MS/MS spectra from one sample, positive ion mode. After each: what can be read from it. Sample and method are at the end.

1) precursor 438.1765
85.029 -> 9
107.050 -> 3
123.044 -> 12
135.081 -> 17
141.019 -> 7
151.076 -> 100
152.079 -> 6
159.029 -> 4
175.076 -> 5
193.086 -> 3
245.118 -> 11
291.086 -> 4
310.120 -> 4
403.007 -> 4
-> Likely formula C21H24O9 ([M+NH4]+, ion C21H28NO9+). RT = 244 s.
Fragment ions: 85.029 C4H5O2+; 123.044 C7H7O2+; 135.081 C9H11O+; 141.019 C6H5O4+; 151.076 C9H11O2+; 175.076 C11H11O2+; 245.118 C15H17O3+ loss of C6H11NO6

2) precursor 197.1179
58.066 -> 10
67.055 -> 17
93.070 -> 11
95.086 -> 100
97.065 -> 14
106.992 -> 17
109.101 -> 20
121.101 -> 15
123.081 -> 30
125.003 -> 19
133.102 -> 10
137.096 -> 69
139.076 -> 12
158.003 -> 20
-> The ion is C11H17O3+. RT = 245 s.
Fragment ions: 67.055 C5H7+ loss of C6H10O3; 93.070 C7H9+ loss of C4H8O3; 95.086 C7H11+ loss of C4H6O3; 97.065 C6H9O+ loss of C5H8O2; 109.101 C8H13+ loss of C3H4O3; 121.101 C9H13+ loss of C2H4O3; 123.081 C8H11O+ loss of C3H6O2; 133.102 C10H13+ loss of CH2O2 + H2O; 137.096 C9H13O+ loss of C2H4O2; 139.076 C8H11O2+ loss of C3H6O

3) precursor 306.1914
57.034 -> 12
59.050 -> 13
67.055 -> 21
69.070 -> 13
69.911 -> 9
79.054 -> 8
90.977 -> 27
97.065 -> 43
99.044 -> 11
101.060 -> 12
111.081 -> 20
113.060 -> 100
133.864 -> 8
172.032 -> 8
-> Likely formula C14H24O6 ([M+NH4]+, ion C14H28NO6+). RT = 272 s.
Fragment ions: 57.034 C3H5O+; 59.050 C3H7O+; 67.055 C5H7+; 69.070 C5H9+; 79.054 C6H7+; 97.065 C6H9O+; 99.044 C5H7O2+; 101.060 C5H9O2+; 111.081 C7H11O+ loss of C7H17NO5; 113.060 C6H9O2+ loss of C8H19NO4

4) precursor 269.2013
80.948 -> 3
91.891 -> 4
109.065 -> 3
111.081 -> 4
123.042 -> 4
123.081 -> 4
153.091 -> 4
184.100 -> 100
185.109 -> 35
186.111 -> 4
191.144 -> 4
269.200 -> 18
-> Likely formula C18H24N2 ([M+H]+, ion C18H25N2+). RT = 283 s.
Chance of each structure for C18H24N2 [M+H]+: 6PPD, CC(C)CC(C)Nc1ccc(Nc2ccccc2)cc1 30%; N-(4-Methylpentan-2-yl)-N-phenylbenzene-1,4-diamine, CC(C)CC(C)N(c1ccccc1)c1ccc(N)cc1 25%; none of these 45%
Fragment ions: 184.100 C12H12N2+•; 185.109 C12H13N2+ loss of C6H12; 269.200 precursor

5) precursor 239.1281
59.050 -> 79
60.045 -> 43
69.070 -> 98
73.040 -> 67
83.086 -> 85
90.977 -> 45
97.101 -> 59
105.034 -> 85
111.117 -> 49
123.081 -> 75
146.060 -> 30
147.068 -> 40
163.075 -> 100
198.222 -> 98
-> The ion is C13H19O4+. RT = 297 s.
Fragment ions: 59.050 C3H7O+ loss of C10H12O3; 69.070 C5H9+ loss of C8H10O4; 83.086 C6H11+ loss of C7H8O4; 97.101 C7H13+ loss of C6H6O4; 105.034 C7H5O+ loss of C6H14O3; 111.117 C8H15+ loss of C5H4O4; 123.081 C8H11O+ loss of C5H8O3; 163.075 C10H11O2+ loss of C3H8O2

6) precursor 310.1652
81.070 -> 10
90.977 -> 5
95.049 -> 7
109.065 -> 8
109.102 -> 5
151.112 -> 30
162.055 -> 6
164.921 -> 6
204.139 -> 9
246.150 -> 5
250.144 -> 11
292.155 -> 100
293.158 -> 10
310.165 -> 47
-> The ion is C16H24NO5+. RT = 311 s.
Fragment ions: 81.070 C6H9+; 95.049 C6H7O+; 109.065 C7H9O+; 109.102 C8H13+; 151.112 C10H15O+ loss of C6H9NO4; 162.055 C9H8NO2+ loss of C7H16O3; 204.139 C13H18NO+ loss of C3H6O4; 246.150 C15H20NO2+ loss of CH2O2 + H2O; 250.144 C14H20NO3+ loss of C2H4O2; 292.155 C16H22NO4+ loss of H2O; 310.165 precursor

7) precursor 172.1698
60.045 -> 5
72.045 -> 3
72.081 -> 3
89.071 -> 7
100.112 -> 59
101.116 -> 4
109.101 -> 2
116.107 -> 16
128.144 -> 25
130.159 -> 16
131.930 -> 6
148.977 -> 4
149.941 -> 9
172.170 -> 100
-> Likely formula C10H21NO ([M+H]+, ion C10H22NO+). RT = 319 s.
Fragment ions: 60.045 C2H6NO+ loss of C8H16; 72.045 C3H6NO+ loss of C7H16; 72.081 C4H10N+ loss of C6H12O; 100.112 C6H14N+ loss of C4H8O; 109.101 C8H13+ loss of C2H9NO; 116.107 C6H14NO+ loss of C4H8; 128.144 C8H18N+ loss of C2H4O; 130.159 C8H20N+ loss of C2H2O; 172.170 precursor

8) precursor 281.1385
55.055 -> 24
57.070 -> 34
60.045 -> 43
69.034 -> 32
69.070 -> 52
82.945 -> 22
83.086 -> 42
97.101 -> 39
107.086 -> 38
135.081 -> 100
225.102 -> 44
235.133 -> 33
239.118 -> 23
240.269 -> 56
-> The ion is C15H21O5+. RT = 347 s.
Fragment ions: 55.055 C4H7+; 57.070 C4H9+; 69.034 C4H5O+; 69.070 C5H9+; 83.086 C6H11+ loss of C9H10O5; 97.101 C7H13+ loss of C8H8O5; 107.086 C8H11+ loss of C7H10O5; 135.081 C9H11O+ loss of C6H10O4; 235.133 C14H19O3+ loss of CH2O2

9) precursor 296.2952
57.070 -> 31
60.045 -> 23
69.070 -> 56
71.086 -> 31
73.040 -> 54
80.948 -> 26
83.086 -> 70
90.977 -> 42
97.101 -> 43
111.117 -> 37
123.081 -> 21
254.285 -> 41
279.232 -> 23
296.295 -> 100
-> The ion is C19H38NO+. RT = 352 s.
Fragment ions: 57.070 C4H9+; 60.045 C2H6NO+; 69.070 C5H9+; 71.086 C5H11+; 83.086 C6H11+; 97.101 C7H13+ loss of C12H25NO; 111.117 C8H15+ loss of C11H23NO; 123.081 C8H11O+ loss of C11H27N; 254.285 C17H36N+ loss of C2H2O; 296.295 precursor

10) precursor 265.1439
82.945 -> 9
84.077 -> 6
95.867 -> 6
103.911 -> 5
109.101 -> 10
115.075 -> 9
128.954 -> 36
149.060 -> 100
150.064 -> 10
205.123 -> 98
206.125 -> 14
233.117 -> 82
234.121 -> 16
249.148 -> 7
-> Likely formula C15H20O4 ([M+H]+, ion C15H21O4+). RT = 353 s.
Chance of each structure for C15H20O4 [M+H]+: methyl 6-(4-ethoxyphenyl)-6-oxohexanoate, CCOc1ccc(C(=O)CCCCC(=O)OC)cc1 7%; CCOc1ccc(C(=O)CC(C)CC(=O)OC)cc1 (in silico) 4%; none of these 89%
Fragment ions: 109.101 C8H13+ loss of C7H8O4; 115.075 C6H11O2+ loss of C9H10O2; 149.060 C9H9O2+ loss of C6H12O2; 205.123 C13H17O2+ loss of C2H4O2; 233.117 C14H17O3+ loss of CH4O

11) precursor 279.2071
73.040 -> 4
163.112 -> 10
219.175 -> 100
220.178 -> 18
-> Likely formula C16H26N2O2 ([M+H]+, ion C16H27N2O2+). Likely class: Benzene and substituted derivatives. RT = 373 s.
Chance of each structure for C16H26N2O2 [M+H]+: (3,5-ditert-butyl-4-hydroxyphenyl)methylurea, CC(C)(C)c1cc(CNC(N)=O)cc(C(C)(C)C)c1O 30%; CN(Cc1cc(C(C)(C)C)c(O)c(C(C)(C)C)c1)N=O (in silico) 9%; none of these 61%
Fragment ions: 163.112 C11H15O+ loss of C5H12N2O; 219.175 C15H23O+ loss of CH4N2O

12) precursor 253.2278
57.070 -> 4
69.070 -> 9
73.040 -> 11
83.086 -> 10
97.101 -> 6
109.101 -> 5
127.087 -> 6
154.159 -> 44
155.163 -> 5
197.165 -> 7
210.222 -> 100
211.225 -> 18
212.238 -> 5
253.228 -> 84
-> Best ion formula, uncertain: C15H29N2O+. RT = 374 s.
Fragment ions: 57.070 C4H9+ loss of C11H20N2O; 69.070 C5H9+ loss of C10H20N2O; 73.040 C2H5N2O+ loss of C13H24; 83.086 C6H11+ loss of C9H18N2O; 97.101 C7H13+ loss of C8H16N2O; 109.101 C8H13+ loss of C7H16N2O; 127.087 C6H11N2O+ loss of C9H18; 154.159 C10H20N+ loss of C5H9NO; 197.165 C11H21N2O+ loss of C4H8; 210.222 C14H28N+ loss of HNCO; 253.228 precursor

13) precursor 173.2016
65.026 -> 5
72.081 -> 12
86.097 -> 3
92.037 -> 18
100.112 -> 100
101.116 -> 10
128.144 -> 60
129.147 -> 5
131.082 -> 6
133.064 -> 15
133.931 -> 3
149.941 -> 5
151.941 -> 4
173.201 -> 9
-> Likely formula C10H24N2 ([M+H]+, ion C10H25N2+). RT = 442 s.
Fragment ions: 72.081 C4H10N+ loss of C6H15N; 100.112 C6H14N+ loss of C4H11N; 128.144 C8H18N+ loss of C2H7N; 173.201 precursor

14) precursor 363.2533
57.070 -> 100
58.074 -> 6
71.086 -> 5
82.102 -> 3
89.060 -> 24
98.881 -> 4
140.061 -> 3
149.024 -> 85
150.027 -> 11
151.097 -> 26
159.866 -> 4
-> Likely formula C22H34O4 ([M+H]+, ion C22H35O4+). RT = 477 s.
Chance of each structure for C22H34O4 [M+H]+: Diisoheptyl phthalate, CC(C)CCCCOC(=O)c1ccccc1C(=O)OCCCCC(C)C 25%; Diheptyl phthalate, CCCCCCCOC(=O)c1ccccc1C(=O)OCCCCCCC 10%; bis(2-ethylpentyl) benzene-1,2-dicarboxylate, CCCC(CC)COC(=O)c1ccccc1C(=O)OCC(CC)CCC 3%; bis(2,4-dimethylpentan-3-yl) benzene-1,2-dicarboxylate, CC(C)C(OC(=O)c1ccccc1C(=O)OC(C(C)C)C(C)C)C(C)C 3%; bis(3-ethylpentan-3-yl) benzene-1,2-dicarboxylate, CCC(CC)(CC)OC(=O)c1ccccc1C(=O)OC(CC)(CC)CC 3%; none of these 56%
Fragment ions: 57.070 C4H9+; 71.086 C5H11+; 149.024 C8H5O3+; 151.097 C6H15O4+

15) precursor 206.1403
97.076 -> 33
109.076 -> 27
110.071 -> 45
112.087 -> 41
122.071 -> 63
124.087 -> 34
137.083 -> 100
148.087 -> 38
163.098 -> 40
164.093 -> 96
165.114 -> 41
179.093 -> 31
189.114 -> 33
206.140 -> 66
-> Best ion formula, uncertain: C10H16N5+. RT = 480 s.
Fragment ions: 97.076 C5H9N2+ loss of C5H7N3; 109.076 C6H9N2+ loss of C4H7N3; 110.071 C5H8N3+ loss of C5H8N2; 112.087 C5H10N3+ loss of C5H6N2; 122.071 C6H8N3+ loss of C4H8N2; 124.087 C6H10N3+ loss of C4H6N2; 137.083 C6H9N4+ loss of C4H7N; 148.087 C8H10N3+ loss of C2H6N2; 163.098 C8H11N4+ loss of C2H5N; 164.093 C7H10N5+ loss of C3H6; 165.114 C8H13N4+ loss of C2H3N; 189.114 C10H13N4+ loss of NH3; 206.140 precursor

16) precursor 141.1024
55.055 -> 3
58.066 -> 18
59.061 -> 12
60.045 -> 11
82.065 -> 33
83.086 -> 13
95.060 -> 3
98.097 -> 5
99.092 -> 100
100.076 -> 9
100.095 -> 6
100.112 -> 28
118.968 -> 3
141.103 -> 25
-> The ion is C7H13N2O+. RT = 578 s.
Fragment ions: 58.066 C3H8N+ loss of C4H5NO; 59.061 C2H7N2+ loss of C5H6O; 60.045 C2H6NO+ loss of C5H7N; 82.065 C5H8N+ loss of C2H5NO; 83.086 C6H11+ loss of CH2N2O; 98.097 C6H12N+ loss of HNCO; 99.092 C5H11N2+ loss of C2H2O; 100.076 C5H10NO+ loss of C2H3N; 141.103 precursor

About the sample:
Sample origin: Rattus norvegicus
Instrument: Q Exactive
Sample: sex: male
Data set: Nicotine Feeding Response Metabolomics
Accession: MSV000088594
